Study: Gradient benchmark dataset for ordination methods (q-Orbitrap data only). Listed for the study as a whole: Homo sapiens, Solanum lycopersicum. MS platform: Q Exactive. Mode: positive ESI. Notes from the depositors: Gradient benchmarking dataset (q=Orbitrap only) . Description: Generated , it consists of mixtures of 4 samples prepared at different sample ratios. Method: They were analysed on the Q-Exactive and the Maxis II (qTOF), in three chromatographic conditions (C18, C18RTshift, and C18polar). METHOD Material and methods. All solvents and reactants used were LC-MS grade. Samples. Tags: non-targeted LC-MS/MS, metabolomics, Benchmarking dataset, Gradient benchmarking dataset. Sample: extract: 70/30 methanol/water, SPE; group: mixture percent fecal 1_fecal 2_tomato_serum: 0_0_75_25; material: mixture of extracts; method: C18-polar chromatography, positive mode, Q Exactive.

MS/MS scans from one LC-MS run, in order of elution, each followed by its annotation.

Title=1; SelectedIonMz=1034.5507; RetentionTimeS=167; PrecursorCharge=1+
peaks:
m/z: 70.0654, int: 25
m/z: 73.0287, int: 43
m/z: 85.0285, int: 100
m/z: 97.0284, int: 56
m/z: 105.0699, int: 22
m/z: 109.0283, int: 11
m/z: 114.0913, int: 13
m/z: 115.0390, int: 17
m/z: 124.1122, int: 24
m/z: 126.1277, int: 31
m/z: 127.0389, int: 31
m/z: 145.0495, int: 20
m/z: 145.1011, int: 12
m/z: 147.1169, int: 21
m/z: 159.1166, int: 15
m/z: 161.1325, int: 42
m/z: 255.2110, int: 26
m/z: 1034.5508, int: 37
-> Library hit: Tomatine; C50H83NO21; [M+H]+; CC1CCC2(NC1)OC1CC3C4CCC5CC(OC6OC(CO)C(OC7OC(CO)C(O)C(OC8OCC(O)C(O)C8O)C7OC7OC(CO)C(O)C(O)C7O)C(O)C6O)CCC5(C)C4CCC3(C)C1C2C. A positional isomer or stereoisomer could give the same spectrum.
Peak formulas, by exact mass: 70.0654: C4H8N+; 73.0287: C3H5O2+; 85.0285: C4H5O2+; 97.0284: C5H5O2+; 105.0699: C8H9+; 109.0283: C6H5O2+; 114.0913: C6H12NO+; 115.0390: C5H7O3+; 124.1122: C8H14N+; 126.1277: C8H16N+; 127.0389: C6H7O3+; 145.0495: C6H9O4+; 145.1011: C11H13+; 147.1169: C11H15+; 159.1166: C12H15+; 161.1325: C12H17+; 255.2110: C19H27+; 1034.5508: C50H84NO21+ (precursor)

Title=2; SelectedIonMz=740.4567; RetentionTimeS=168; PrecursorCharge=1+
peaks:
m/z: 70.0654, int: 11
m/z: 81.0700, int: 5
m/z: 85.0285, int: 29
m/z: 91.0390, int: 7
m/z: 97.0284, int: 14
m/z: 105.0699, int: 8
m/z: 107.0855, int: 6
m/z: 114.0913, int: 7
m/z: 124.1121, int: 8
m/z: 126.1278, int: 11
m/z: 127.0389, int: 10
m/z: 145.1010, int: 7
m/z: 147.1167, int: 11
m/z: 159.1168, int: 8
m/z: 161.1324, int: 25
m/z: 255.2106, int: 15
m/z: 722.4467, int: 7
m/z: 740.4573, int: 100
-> Ion C39H66NO12+, likely [M+H]+ of C39H65NO12; structure open.
Chance of each structure for C39H65NO12 [M+H]+: 0.30 gamma-Tomatine, CC1CCC2(NC1)OC1CC3C4CCC5CC(OC6OC(CO)C(OC7OC(CO)C(O)C(O)C7O)C(O)C6O)CCC5(C)C4CCC3(C)C1C2C; 0.03 CC1CCC2(NC1)OC1CC3C4CCC5CC(OC6OC(CO)C(O)C(O)C6OC6OC(CO)C(O)C(O)C6O)CCC5(C)C4CCC3(C)C1C2C (in silico); 0.67 other
Peak formulas, by exact mass: 70.0654: C4H8N+; 81.0700: C6H9+; 85.0285: C4H5O2+; 91.0390: C3H7O3+; 97.0284: C5H5O2+; 105.0699: C8H9+; 107.0855: C8H11+; 114.0913: C6H12NO+; 124.1121: C8H14N+; 126.1278: C8H16N+; 127.0389: C6H7O3+; 145.1010: C11H13+; 147.1167: C11H15+; 159.1168: C12H15+; 161.1324: C12H17+; 255.2106: C19H27+; 722.4467: C39H64NO11+; 740.4573: C39H66NO12+ (precursor)

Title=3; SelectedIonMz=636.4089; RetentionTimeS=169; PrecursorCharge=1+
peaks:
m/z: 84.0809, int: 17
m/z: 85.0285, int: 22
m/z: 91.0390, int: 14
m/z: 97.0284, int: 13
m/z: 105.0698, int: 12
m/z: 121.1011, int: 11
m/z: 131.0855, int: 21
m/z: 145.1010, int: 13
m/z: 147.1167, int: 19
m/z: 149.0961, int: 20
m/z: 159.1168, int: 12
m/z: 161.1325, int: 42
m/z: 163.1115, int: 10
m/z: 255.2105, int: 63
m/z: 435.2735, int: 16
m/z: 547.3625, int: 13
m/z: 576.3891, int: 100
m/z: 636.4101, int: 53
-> Ion C35H58NO9+, likely [M+H]+ of C35H57NO9; structure open.
Chance of each structure for C35H57NO9 [M+H]+: 0.18 CC(=O)OC1CC(C)CNC12OC1CC3C4CCC5CC(OC6OC(CO)C(O)C(O)C6O)CCC5(C)C4CCC3(C)C1C2C (in silico); 0.82 other
Peak formulas, by exact mass: 84.0809: C5H10N+; 85.0285: C4H5O2+; 91.0390: C3H7O3+; 97.0284: C5H5O2+; 105.0698: C8H9+; 131.0855: C10H11+; 145.1010: C11H13+; 147.1167: C11H15+; 149.0961: C10H13O+; 159.1168: C12H15+; 161.1325: C12H17+; 163.1115: C11H15O+; 255.2105: C19H27+; 435.2735: C25H39O6+; 547.3625: C32H51O7+; 576.3891: C33H54NO7+; 636.4101: C35H58NO9+ (precursor)

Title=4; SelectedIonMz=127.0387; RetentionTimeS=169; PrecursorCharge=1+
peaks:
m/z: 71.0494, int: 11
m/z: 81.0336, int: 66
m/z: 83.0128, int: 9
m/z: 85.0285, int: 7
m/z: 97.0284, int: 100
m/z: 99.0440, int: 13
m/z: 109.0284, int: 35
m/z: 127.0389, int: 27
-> The ion is C6H7O3+. Possibly formed in the source. Possibly an in-source product of 1.
Peak formulas, by exact mass: 71.0494: C4H7O+; 81.0336: C5H5O+; 83.0128: C4H3O2+; 85.0285: C4H5O2+; 97.0284: C5H5O2+; 99.0440: C5H7O2+; 109.0284: C6H5O2+; 127.0389: C6H7O3+ (precursor)

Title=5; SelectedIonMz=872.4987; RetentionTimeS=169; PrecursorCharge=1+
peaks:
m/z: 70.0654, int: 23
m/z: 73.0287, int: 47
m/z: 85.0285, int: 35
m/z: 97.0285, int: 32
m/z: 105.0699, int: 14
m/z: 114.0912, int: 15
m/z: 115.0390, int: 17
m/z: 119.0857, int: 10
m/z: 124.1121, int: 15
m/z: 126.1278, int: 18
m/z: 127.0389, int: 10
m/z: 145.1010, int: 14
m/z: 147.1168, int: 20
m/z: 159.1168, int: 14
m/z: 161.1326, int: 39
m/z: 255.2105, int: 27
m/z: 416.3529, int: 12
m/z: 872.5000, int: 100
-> Ion C44H74NO16+, likely [M+H]+ of C44H73NO16; structure open.
Chance of each structure for C44H73NO16 [M+H]+: 0.06 CC1CCC2(NC1)OC1CC3C4CCC5CC(OC6OC(CO)C(OC7OC(CO)C(O)C(OC8OCC(O)C(O)C8O)C7O)C(O)C6O)CCC5(C)C4CCC3(C)C1C2C; 0.05 CC1CCC2(NC1)OC1CC3C4CCC5CC(OC6OC(CO)C(OC7OC(CO)C(O)C(O)C7OC7OCC(O)C(O)C7O)C(O)C6O)CCC5(C)C4CCC3(C)C1C2C; 0.03 CC1CCC2(NC1)OC1CC3C4CCC5CC(OC6OC(CO)C(O)C(OC7OCC(O)C(O)C7O)C6OC6OC(CO)C(O)C(O)C6O)CCC5(C)C4CCC3(C)C1C2C (in silico); 0.86 other
Peak formulas, by exact mass: 70.0654: C4H8N+; 73.0287: C3H5O2+; 85.0285: C4H5O2+; 97.0285: C5H5O2+; 105.0699: C8H9+; 114.0912: C6H12NO+; 115.0390: C5H7O3+; 119.0857: C9H11+; 124.1121: C8H14N+; 126.1278: C8H16N+; 127.0389: C6H7O3+; 145.1010: C11H13+; 147.1168: C11H15+; 159.1168: C12H15+; 161.1326: C12H17+; 255.2105: C19H27+; 416.3529: C27H46NO2+; 872.5000: C44H74NO16+ (precursor)

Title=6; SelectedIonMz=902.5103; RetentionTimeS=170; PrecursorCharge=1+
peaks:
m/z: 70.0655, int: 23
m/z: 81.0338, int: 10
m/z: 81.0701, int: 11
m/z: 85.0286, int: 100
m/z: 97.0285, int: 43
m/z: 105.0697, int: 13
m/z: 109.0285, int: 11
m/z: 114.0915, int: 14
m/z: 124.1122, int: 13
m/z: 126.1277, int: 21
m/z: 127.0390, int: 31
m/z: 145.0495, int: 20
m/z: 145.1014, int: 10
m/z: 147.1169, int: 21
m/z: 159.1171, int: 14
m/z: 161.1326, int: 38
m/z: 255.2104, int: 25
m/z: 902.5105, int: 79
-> Ion C45H76NO17+, likely [M+H]+ of C45H75NO17; structure open.
Chance of each structure for C45H75NO17 [M+H]+: 0.27 CC1CCC2(NC1)OC1CC3C4CCC5CC(OC6OC(CO)C(OC7OC(CO)C(O)C(O)C7OC7OC(CO)C(O)C(O)C7O)C(O)C6O)CCC5(C)C4CCC3(C)C1C2C; 0.05 CC1CCC2(NC1)OC1CC3C4CCC5CC(OC6OC(CO)C(O)C(OC7OC(CO)C(O)C(O)C7O)C6OC6OC(CO)C(O)C(O)C6O)CCC5(C)C4CCC3(C)C1C2C (in silico); 0.68 other
Peak formulas, by exact mass: 70.0655: C4H8N+; 81.0338: C5H5O+; 81.0701: C6H9+; 85.0286: C4H5O2+; 97.0285: C5H5O2+; 105.0697: C8H9+; 109.0285: C6H5O2+; 114.0915: C6H12NO+; 124.1122: C8H14N+; 126.1277: C8H16N+; 127.0390: C6H7O3+; 145.0495: C6H9O4+; 145.1014: C11H13+; 147.1169: C11H15+; 159.1171: C12H15+; 161.1326: C12H17+; 255.2104: C19H27+; 902.5105: C45H76NO17+ (precursor)

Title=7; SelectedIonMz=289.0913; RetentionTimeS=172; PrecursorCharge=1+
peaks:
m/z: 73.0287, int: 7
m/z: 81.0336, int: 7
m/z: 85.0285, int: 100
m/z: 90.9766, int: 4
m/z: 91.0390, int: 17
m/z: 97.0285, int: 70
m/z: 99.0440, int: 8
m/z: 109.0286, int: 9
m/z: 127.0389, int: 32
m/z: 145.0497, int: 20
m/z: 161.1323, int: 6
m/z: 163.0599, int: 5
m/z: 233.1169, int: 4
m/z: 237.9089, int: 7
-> The ion is C12H17O8+.
Peak formulas, by exact mass: 73.0287: C3H5O2+; 81.0336: C5H5O+; 85.0285: C4H5O2+; 91.0390: C3H7O3+; 97.0285: C5H5O2+; 99.0440: C5H7O2+; 109.0286: C6H5O2+; 127.0389: C6H7O3+; 145.0497: C6H9O4+; 163.0599: C6H11O5+

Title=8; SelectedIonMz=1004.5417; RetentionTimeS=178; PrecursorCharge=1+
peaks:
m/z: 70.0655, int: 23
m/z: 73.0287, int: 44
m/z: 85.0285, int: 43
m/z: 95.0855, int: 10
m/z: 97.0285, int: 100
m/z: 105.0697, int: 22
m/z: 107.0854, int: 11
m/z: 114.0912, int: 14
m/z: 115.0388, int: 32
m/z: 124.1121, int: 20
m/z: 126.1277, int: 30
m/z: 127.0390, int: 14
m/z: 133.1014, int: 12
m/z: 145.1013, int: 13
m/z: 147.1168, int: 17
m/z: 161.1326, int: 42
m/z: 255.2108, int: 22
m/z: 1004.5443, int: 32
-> Ion C49H82NO20+, likely [M+H]+ of C49H81NO20; structure open. Likely class: Steroids and steroid derivatives.
Peak formulas, by exact mass: 70.0655: C4H8N+; 73.0287: C3H5O2+; 85.0285: C4H5O2+; 95.0855: C7H11+; 97.0285: C5H5O2+; 105.0697: C8H9+; 107.0854: C8H11+; 114.0912: C6H12NO+; 115.0388: C5H7O3+; 124.1121: C8H14N+; 126.1277: C8H16N+; 127.0390: C6H7O3+; 133.1014: C10H13+; 145.1013: C11H13+; 147.1168: C11H15+; 161.1326: C12H17+; 255.2108: C19H27+; 1004.5443: C49H82NO20+ (precursor)

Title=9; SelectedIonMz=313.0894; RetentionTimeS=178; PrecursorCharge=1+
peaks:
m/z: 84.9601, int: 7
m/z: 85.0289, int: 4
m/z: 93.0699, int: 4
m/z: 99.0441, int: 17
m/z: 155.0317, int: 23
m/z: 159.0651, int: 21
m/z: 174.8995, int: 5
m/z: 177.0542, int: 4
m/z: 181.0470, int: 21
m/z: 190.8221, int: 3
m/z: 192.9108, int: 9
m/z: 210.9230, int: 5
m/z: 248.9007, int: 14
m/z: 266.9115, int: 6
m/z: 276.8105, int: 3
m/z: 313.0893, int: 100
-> Ion C12H18NaO8+, likely [M+Na]+ of C12H18O8; structure open.
Chance of each structure for C12H18O8 [M+Na]+: 0.17 COC(=O)CCC(=O)OCCOC(=O)CCC(=O)OC; 0.11 2-(2-acetyloxypropanoyloxy)ethyl 2-acetyloxypropanoate, CC(=O)OC(C)C(=O)OCCOC(=O)C(C)OC(C)=O; 0.10 2,3-diacetyloxypropyl 2-acetyloxypropanoate, CC(=O)OCC(COC(=O)C(C)OC(C)=O)OC(C)=O; 0.09 2-(3-acetyloxypropanoyloxy)ethyl 3-acetyloxypropanoate, CC(=O)OCCC(=O)OCCOC(=O)CCOC(C)=O; 0.53 other
Peak formulas, by exact mass: 85.0289: C4H5O2+; 93.0699: C7H9+; 99.0441: C5H7O2+; 155.0317: C5H8NaO4+; 159.0651: C7H11O4+; 177.0542: C10H9O3+; 181.0470: C7H10NaO4+; 313.0893: C12H18NaO8+ (precursor)

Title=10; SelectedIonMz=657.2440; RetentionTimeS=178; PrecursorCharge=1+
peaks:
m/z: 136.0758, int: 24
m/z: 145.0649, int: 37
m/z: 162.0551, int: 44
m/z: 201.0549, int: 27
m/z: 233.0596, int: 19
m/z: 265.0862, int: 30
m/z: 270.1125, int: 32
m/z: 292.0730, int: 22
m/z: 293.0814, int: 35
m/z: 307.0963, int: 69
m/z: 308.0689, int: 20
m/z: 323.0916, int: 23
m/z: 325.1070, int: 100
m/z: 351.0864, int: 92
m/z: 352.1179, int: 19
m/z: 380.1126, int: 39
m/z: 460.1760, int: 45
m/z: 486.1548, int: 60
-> Ion C36H37N2O10+, likely [M+H]+ of C36H36N2O10; structure open.
Chance of each structure for C36H36N2O10 [M+H]+: 0.17 COc1cc(C2Oc3c(OC)cc(C=CC(=O)NCC(O)c4ccc(O)cc4)cc3C2C(=O)NCC(O)c2ccc(O)cc2)ccc1O (in silico); 0.83 other
Peak formulas, by exact mass: 136.0758: C8H10NO+; 145.0649: C10H9O+; 162.0551: C9H8NO2+; 201.0549: C12H9O3+; 233.0596: C16H9O2+; 265.0862: C17H13O3+; 270.1125: C16H16NO3+; 292.0730: C18H12O4+•; 293.0814: C18H13O4+; 307.0963: C19H15O4+; 308.0689: C18H12O5+•; 323.0916: C19H15O5+; 325.1070: C19H17O5+; 351.0864: C20H15O6+; 352.1179: C20H18NO5+; 380.1126: C21H18NO6+; 460.1760: C27H26NO6+; 486.1548: C28H24NO7+

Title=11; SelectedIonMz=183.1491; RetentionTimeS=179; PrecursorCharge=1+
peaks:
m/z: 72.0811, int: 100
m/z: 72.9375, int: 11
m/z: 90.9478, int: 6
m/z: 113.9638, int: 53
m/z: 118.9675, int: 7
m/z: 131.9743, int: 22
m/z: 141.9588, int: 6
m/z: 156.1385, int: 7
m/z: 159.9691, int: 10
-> Ion C10H19N2O+, likely [M+H]+ of C10H18N2O; structure open.
Peak formulas, by exact mass: 72.0811: C4H10N+; 156.1385: C9H18NO+

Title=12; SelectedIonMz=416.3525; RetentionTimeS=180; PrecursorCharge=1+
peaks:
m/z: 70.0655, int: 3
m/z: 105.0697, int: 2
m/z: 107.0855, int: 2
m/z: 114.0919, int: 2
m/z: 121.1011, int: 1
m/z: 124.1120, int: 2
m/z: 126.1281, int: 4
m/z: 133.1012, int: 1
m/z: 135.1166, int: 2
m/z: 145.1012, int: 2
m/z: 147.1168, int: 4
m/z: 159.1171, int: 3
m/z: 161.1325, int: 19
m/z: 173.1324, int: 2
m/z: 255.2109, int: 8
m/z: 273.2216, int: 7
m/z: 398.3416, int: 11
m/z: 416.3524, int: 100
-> [M+H]+ of Tomatidine (C27H45NO2); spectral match. C12(C)CCC3C(CCC4CC(O)CCC43C)C1CC1OC3(CCC(C)CN3)C(C)C12.
Peak formulas, by exact mass: 70.0655: C4H8N+; 105.0697: C8H9+; 107.0855: C8H11+; 114.0919: C6H12NO+; 124.1120: C8H14N+; 126.1281: C8H16N+; 133.1012: C10H13+; 135.1166: C10H15+; 145.1012: C11H13+; 147.1168: C11H15+; 159.1171: C12H15+; 161.1325: C12H17+; 173.1324: C13H17+; 255.2109: C19H27+; 273.2216: C19H29O+; 398.3416: C27H44NO+; 416.3524: C27H46NO2+ (precursor)
